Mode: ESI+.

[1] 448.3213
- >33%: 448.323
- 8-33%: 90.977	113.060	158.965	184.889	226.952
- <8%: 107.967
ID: No annotation. RT = 7.1 min

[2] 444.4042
- >33%: 171.102 [C9H15O3+]	363.326 [C24H43O2+ loss of C2H11NO2]	381.336 [C24H45O3+ loss of C2H9NO]
- 8-33%: 83.086 [C6H11+]	85.101 [C6H13+]	95.086 [C7H11+]	99.080 [C6H11O+]	109.101 [C8H13+]	111.080 [C7H11O+]	121.101 [C9H13+]	125.096 [C8H13O+]	153.091 [C9H13O2+]	289.288	307.299	335.330 [C23H43O+]	345.315 [C24H41O+ loss of C2H13NO3]
- <8%: 81.070 [C6H9+]	167.106 [C10H15O2+]
ID: C26H54NO4+; most likely C26H50O4 as [M+NH4]+. No structure assigned. RT = 7.1 min

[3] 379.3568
- >33%: 83.086 [C6H11+]	95.086 [C7H11+]	97.101 [C7H13+]	99.080 [C6H11O+]	109.101 [C8H13+]	111.080 [C7H11O+]	123.117 [C9H15+]	127.112 [C8H15O+]	169.122 [C10H17O2+]	289.289 [C21H37+ loss of C4H10O2]	307.299 [C21H39O+ loss of C4H8O]	337.346 [C23H45O+ loss of C2H2O]
- 8-33%: 81.070 [C6H9+]	85.101 [C6H13+]	107.085 [C8H11+]	111.117 [C8H15+]	121.101 [C9H13+]	137.133 [C10H17+]
ID: Composition C25H47O2+; not identified further. RT = 7.5 min

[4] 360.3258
- >33%: 105.070 [C8H9+]	122.096 [C8H12N+]	360.326 [precursor]
- <8%: 95.085
ID: C24H42NO+; most likely C24H41NO as [M+H]+. No structure assigned. Class: Fatty Acyls. RT = 7.1 min.
Candidates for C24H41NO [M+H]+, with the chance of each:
  30% C16 0 N-Acyl 2-phenylethylamine, CCCCCCCCCCCCCCCC(=O)NCCc1ccccc1
  70% none of these

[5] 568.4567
- >33%: 311.294 [C20H39O2+]	368.353 [C23H46NO2+]	568.459 [precursor]
- 8-33%: 81.070 [C6H9+]	102.091 [C5H12NO+]	123.117 [C9H15+]
- <8%: 84.081 [C5H10N+]	394.368 [C25H48NO2+]
ID: Composition C33H62NO6+; not identified further. Class: Fatty Acyls. RT = 6.4 min

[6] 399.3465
- >33%: 125.096 [C8H13O+]	171.101 [C9H15O3+]	363.326 [C24H43O2+ loss of 2 H2O]
- 8-33%: 81.070 [C6H9+]	83.086 [C6H11+]	85.101 [C6H13+]	95.085 [C7H11+]	97.101 [C7H13+]	99.080 [C6H11O+]	107.085 [C8H11+]	109.101 [C8H13+]	111.080 [C7H11O+]	121.101 [C9H13+]	153.091 [C9H13O2+]	289.288 [C21H37+]	307.298 [C21H39O+ loss of C3H8O3]	335.330 [C23H43O+ loss of CH2O2 + H2O]	381.338
ID: C24H47O4+; most likely C24H46O4 as [M+H]+. No structure assigned. RT = 7.1 min

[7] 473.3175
- >33%: 305.130 [C17H22O3P+]	361.193 [C21H30O3P+]	417.255 [C25H38O3P+ loss of C4H8]
- 8-33%: 249.067 [C13H14O3P+]	473.317 [precursor]
- <8%: 200.952
ID: C29H46O3P+; most likely C29H45O3P as [M+H]+. No structure assigned. Class: Benzene and substituted derivatives. RT = 7.3 min.
Candidates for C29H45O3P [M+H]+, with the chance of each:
  25% CC(C)(C)c1ccc(OP(C)(=O)Oc2ccc(C(C)(C)C)cc2C(C)(C)C)c(C(C)(C)C)c1
  14% bis(2,4-ditert-butylphenyl) methyl phosphite, COP(Oc1ccc(C(C)(C)C)cc1C(C)(C)C)Oc1ccc(C(C)(C)C)cc1C(C)(C)C
  11% Cc1cc(C(C)(C)C)c(OP(O)Oc2ccc(C(C)(C)C)cc2C(C)(C)C)c(C(C)(C)C)c1
  50% none of these

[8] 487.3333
- >33%: 319.146 [C18H24O3P+]	375.209 [C22H32O3P+]	431.271 [C26H40O3P+ loss of C4H8]
- 8-33%: 263.083 [C14H16O3P+]	487.334 [precursor]
ID: C30H48O3P+; most likely C30H47O3P as [M+H]+. No structure assigned. Class: Benzene and substituted derivatives. RT = 7.5 min.
Candidates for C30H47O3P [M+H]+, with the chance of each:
  8% CCP(=O)(Oc1ccc(C(C)(C)C)cc1C(C)(C)C)Oc1ccc(C(C)(C)C)cc1C(C)(C)C (in silico)
  6% bis(2,4-ditert-butyl-6-methylphenyl) hydrogen phosphite, Cc1cc(C(C)(C)C)cc(C(C)(C)C)c1OP(O)Oc1c(C)cc(C(C)(C)C)cc1C(C)(C)C
  4% bis(2,4-ditert-butylphenyl) ethyl phosphite, CCOP(Oc1ccc(C(C)(C)C)cc1C(C)(C)C)Oc1ccc(C(C)(C)C)cc1C(C)(C)C
  4% bis(2,6-ditert-butyl-4-methylphenyl) hydrogen phosphite, Cc1cc(C(C)(C)C)c(OP(O)Oc2c(C(C)(C)C)cc(C)cc2C(C)(C)C)c(C(C)(C)C)c1
  78% none of these

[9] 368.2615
- >33%: 336.235 [C20H34NOS+ loss of CH4O]
- 8-33%: 152.053 [C8H10NS+]	308.240 [C19H34NS+ loss of C2H4O2]	318.225 [C20H32NS+ loss of CH6O2]	368.262 [precursor]
- <8%: 164.053	166.069 [C9H12NS+]	178.068	354.246 [C20H36NO2S+ loss of CH2]
ID: C21H38NO2S+; most likely C21H37NO2S as [M+H]+. No structure assigned. Class: Azoles. RT = 7.6 min.
Candidates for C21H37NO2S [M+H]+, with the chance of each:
  15% CCCCCCCCCCCCCCCc1sc(C)nc1C(=O)OC (in silico)
  6% CCCCCCCCCCCCCCCCc1scnc1C(=O)OC (in silico)
  4% methyl 2-amino-5-pentadecylthiophene-3-carboxylate, CCCCCCCCCCCCCCCc1cc(C(=O)OC)c(N)s1
  75% none of these

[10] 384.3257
- >33%: 105.070 [C8H9+]	122.096 [C8H12N+]	384.326 [precursor]
- <8%: 81.070 [C6H9+]	83.086 [C6H11+]	95.085 [C7H11+]	97.101 [C7H13+]	109.101 [C8H13+]	120.081	148.076 [C9H10NO+]	204.138
ID: C26H42NO+; most likely C26H41NO as [M+H]+. No structure assigned. Class: Fatty Acyls. RT = 6.8 min

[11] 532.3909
- >33%: 375.209 [C22H32O3P+]	431.271 [C26H40O3P+]	487.334 [C30H48O3P+ loss of C2H7N]
- 8-33%: 263.083 [C14H16O3P+]	319.145 [C18H24O3P+]
ID: Composition C32H55NO3P+; not identified further. Class: Benzene and substituted derivatives. RT = 7.5 min

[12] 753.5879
- >33%: 86.097 [C5H12N+]	146.982 [C2H5NaO4P+]	570.522	694.515 [C38H74NNaO6P+ loss of C3H9N]	753.589 [precursor]
- <8%: 308.294	530.528
ID: Lipid SM 36:1;O2 (C41H83N2O6P, [M+Na]+); chains and positions are not fixed. RT = 6.8 min

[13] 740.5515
- >33%: 309.278 [C20H37O2+]
- 8-33%: 89.060 [C4H9O2+]	133.086 [C6H13O3+]
ID: C38H78NO12+; most likely C38H74O12 as [M+NH4]+. No structure assigned. Class: Fatty Acyls. RT = 6.7 min.
Candidates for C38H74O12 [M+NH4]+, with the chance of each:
  22% CCCCCCCCC=CCCCCCCCC(=O)OCCOCCOCCOCCOCCOCCOCCOCCOCCOCCO (in silico)
  78% none of these

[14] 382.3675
- >33%: 81.070 [C6H9+]	83.086 [C6H11+]	95.085 [C7H11+]	97.101 [C7H13+]	111.117 [C8H15+]	347.331 [C24H43O+ loss of H2O + NH3]	382.368 [precursor]
- 8-33%: 85.101 [C6H13+]	109.101 [C8H13+]	121.101 [C9H13+]	123.117 [C9H15+]	125.132 [C9H17+]	135.117 [C10H15+]	137.132 [C10H17+]	149.133 [C11H17+]	329.320 [C24H41+ loss of 2 H2O + NH3]	337.347 [C23H45O+ loss of CH3NO]	365.342 [C24H45O2+ loss of NH3]
ID: Composition C24H48NO2+; not identified further. RT = 6.8 min

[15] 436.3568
- >33%: 105.070 [C8H9+]	122.096 [C8H12N+]
- 8-33%: 81.070 [C6H9+]	93.070 [C7H9+]	95.086 [C7H11+]	107.086 [C8H11+]	121.101 [C9H13+]	133.102 [C10H13+]	401.342
- <8%: 79.054 [C6H7+]	83.086 [C6H11+]	109.101 [C8H13+]	119.085 [C9H11+]	135.117 [C10H15+]	147.117 [C11H15+]	149.133 [C11H17+]	395.294	436.351
ID: C30H46NO+; most likely C30H45NO as [M+H]+. No structure assigned. Class: Fatty Acyls. RT = 7.1 min

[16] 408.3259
- >33%: 105.070 [C8H9+]	122.096 [C8H12N+]
- 8-33%: 81.070 [C6H9+]	93.070 [C7H9+]	95.085 [C7H11+]	121.101 [C9H13+]	287.236 [C20H31O+]	408.322 [precursor]
- <8%: 79.054 [C6H7+]	107.085 [C8H11+]	119.086 [C9H11+]	133.101 [C10H13+]	148.076 [C9H10NO+]	190.123 [C12H16NO+]	203.179 [C15H23+]	245.226 [C18H29+]	269.226 [C20H29+]	373.309
ID: C28H42NO+; most likely C28H41NO as [M+H]+. No structure assigned. Class: Fatty Acyls. RT = 6.8 min

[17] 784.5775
- >33%: 309.278 [C20H37O2+]
- 8-33%: 89.060 [C4H9O2+]	133.086 [C6H13O3+]
- <8%: 95.085
ID: C40H82NO13+; most likely C40H78O13 as [M+NH4]+. No structure assigned. RT = 6.6 min.
Candidates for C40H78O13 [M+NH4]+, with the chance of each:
  20% CCCCCCCCC=CCCCCCCCC(=O)OCCOCCOCCOCCOCCOCCOCCOCCOCCOCCOCCO (in silico)
  80% none of these

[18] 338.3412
- >33%: 83.086 [C6H11+]	97.101 [C7H13+]	321.315 [C22H41O+ loss of NH3]	338.341 [precursor]
- 8-33%: 81.070 [C6H9+]	85.101 [C6H13+]	95.086 [C7H11+]	97.065 [C6H9O+]	100.076 [C5H10NO+]	107.085 [C8H11+]	109.101 [C8H13+]	111.080 [C7H11O+]	111.117 [C8H15+]	114.091 [C6H12NO+]	121.101 [C9H13+]	135.117 [C10H15+]	149.133 [C11H17+]	303.304 [C22H39+ loss of H2O + NH3]
ID: FA 22:1 amide, C22H43NO, [M+H]+ (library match). Class: fatty acid amide. RT = 7.3 min

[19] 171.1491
- >33%: 89.071 [C3H9N2O+ loss of C6H10]	171.149 [precursor]
- 8-33%: 83.086 [C6H11+ loss of C3H8N2O]	125.096 [C8H13O+ loss of CH6N2]
- <8%: 100.112 [C6H14N+ loss of C3H5NO]	111.080 [C7H11O+ loss of C2H8N2]
ID: C9H19N2O+; most likely C9H18N2O as [M+H]+. No structure assigned. RT = 7.3 min.
Candidates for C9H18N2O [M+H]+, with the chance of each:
  8% 2-amino-N-cyclohexylpropanamide, CC(N)C(=O)NC1CCCCC1
  4% 2-(methylamino)-N-(1-methylcyclopentyl)acetamide, CNCC(=O)NC1(C)CCCC1
  4% 1-Cyclohexyl-3-ethylurea, CCNC(=O)NC1CCCCC1
  84% none of these

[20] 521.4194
- >33%: 81.070 [C6H9+]	83.086 [C6H11+]	95.086 [C7H11+]	97.101 [C7H13+]	101.060 [C5H9O2+]	111.044 [C6H7O2+]	129.055 [C6H9O3+]	391.358 [C26H47O2+]	480.314	503.411 [C32H55O4+ loss of H2O]	521.414 [precursor]
- 8-33%: 93.070 [C7H9+]	109.101 [C8H13+]	111.117 [C8H15+]	121.101 [C9H13+]	283.262 [C18H35O2+]	467.387 [C32H51O2+ loss of 3 H2O]	485.400 [C32H53O3+ loss of 2 H2O]
ID: Tentative composition C32H57O5+. RT = 6.7 min

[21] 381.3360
- >33%: 81.070 [C6H9+]	83.086 [C6H11+]	85.101 [C6H13+]	95.085 [C7H11+]	97.101 [C7H13+]	99.080 [C6H11O+]	107.085 [C8H11+]	109.101 [C8H13+]	111.080 [C7H11O+]	121.101 [C9H13+]	125.096 [C8H13O+]	171.101 [C9H15O3+]	289.288 [C21H37+ loss of C3H8O3]	335.330 [C23H43O+ loss of CH2O2]	363.326 [C24H43O2+ loss of H2O]
- 8-33%: 123.117 [C9H15+]	307.299 [C21H39O+ loss of C3H6O2]	381.337 [precursor]
ID: Composition C24H45O3+; not identified further. RT = 7.1 min

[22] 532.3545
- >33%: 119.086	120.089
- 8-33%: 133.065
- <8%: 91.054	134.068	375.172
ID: Unassigned. RT = 6.4 min

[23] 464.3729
- >33%: 411.326 [C28H43O2+ loss of 2 H2O + NH3]	429.336 [C28H45O3+ loss of H2O + NH3]
- 8-33%: 95.086 [C7H11+]	203.107 [C13H15O2+]	219.211	365.320 [C27H41+ loss of CH9NO4]	383.330 [C27H43O+ loss of CH7NO3]	393.316 [C28H41O+ loss of H9NO3]	401.342 [C27H45O2+ loss of CH5NO2]	464.376 [precursor]
- <8%: 109.101 [C8H13+]	121.101 [C9H13+]	145.101 [C11H13+]	191.107	205.122	217.122 [C14H17O2+]	299.201	355.335 [C26H43+]
ID: Level 3: related to the [M+NH4]+ ion of cholestan-6-oxo-3,5-diol (LMST01010126), CC(C)CCCC(C)C1CCC2C3CC(=O)C4(O)CC(O)CCC4(C)C3CCC12C, with +CO (+27.9949 Da). 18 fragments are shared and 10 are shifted. Formula C28H46O4, [M+NH4]+. The formula is firmer than the structure. RT = 6.6 min

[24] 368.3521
- >33%: 308.331 [C21H42N+ loss of C2H4O2]	350.342 [C23H44NO+ loss of H2O]
- 8-33%: 81.070 [C6H9+]	83.086 [C6H11+]	95.086 [C7H11+]	97.101 [C7H13+]	109.101 [C8H13+]	368.352 [precursor]
- <8%: 111.117 [C8H15+]	123.117 [C9H15+]
ID: Composition C23H46NO2+; not identified further. RT = 6.9 min

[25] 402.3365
- >33%: 121.065 [C8H9O+]	138.091 [C8H12NO+]	402.337 [precursor]
ID: C26H44NO2+; most likely C26H43NO2 as [M+H]+. No structure assigned. Class: Phenols. RT = 6.5 min

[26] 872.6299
- >33%: 309.279 [C20H37O2+]
- 8-33%: 89.060 [C4H9O2+]	133.086 [C6H13O3+]
- <8%: 177.112
ID: C44H90NO15+; most likely C44H86O15 as [M+NH4]+. No structure assigned. RT = 6.6 min.
Candidates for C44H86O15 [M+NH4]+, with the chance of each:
  20% CCCCCCCCC=CCCCCCCCC(=O)OCCOCCOCCOCCOCCOCCOCCOCCOCCOCCOCCOCCOCCO (in silico)
  80% none of these

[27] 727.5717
- >33%: 86.097 [C5H12N+]	146.982 [C2H5NaO4P+]	544.506 [C34H67NNaO2+]	668.499 [C36H72NNaO6P+ loss of C3H9N]	727.573 [precursor]
- 8-33%: 522.524 [C34H68NO2+]
ID: C39H81N2NaO6P+; most likely C39H81N2O6P as [M+Na]+. No structure assigned. RT = 6.7 min

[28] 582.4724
- >33%: 311.294 [C20H39O2+]	368.352 [C23H46NO2+]	582.473 [precursor]
- 8-33%: 81.070 [C6H9+]	102.091 [C5H12NO+]	123.117 [C9H15+]
- <8%: 84.081 [C5H10N+]	95.086	115.039 [C5H7O3+]	394.368 [C25H48NO2+]
ID: Composition C34H64NO6+; not identified further. RT = 6.9 min

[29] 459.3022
- >33%: 235.052 [C12H12O3P+]	291.114 [C16H20O3P+]	347.177 [C20H28O3P+]
- 8-33%: 403.240 [C24H36O3P+ loss of C4H8]
ID: C28H44O3P+; most likely C28H43O3P as [M+H]+. No structure assigned. Class: Benzene and substituted derivatives. RT = 7.4 min.
Candidates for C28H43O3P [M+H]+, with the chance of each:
  49% bis(2,4-ditert-butylphenyl) hydrogen phosphite, CC(C)(C)c1ccc(OP(O)Oc2ccc(C(C)(C)C)cc2C(C)(C)C)c(C(C)(C)C)c1
  3% bis(3,5-ditert-butylphenyl) hydrogen phosphite, CC(C)(C)c1cc(OP(O)Oc2cc(C(C)(C)C)cc(C(C)(C)C)c2)cc(C(C)(C)C)c1
  3% bis(3,4-ditert-butylphenyl) hydrogen phosphite, CC(C)(C)c1ccc(OP(O)Oc2ccc(C(C)(C)C)c(C(C)(C)C)c2)cc1C(C)(C)C
  45% none of these

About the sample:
Species: Homo sapiens
Mass spectrometer: Q Exactive
This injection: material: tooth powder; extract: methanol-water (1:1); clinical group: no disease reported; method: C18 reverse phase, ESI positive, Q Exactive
Title: phase2 1000 teeth
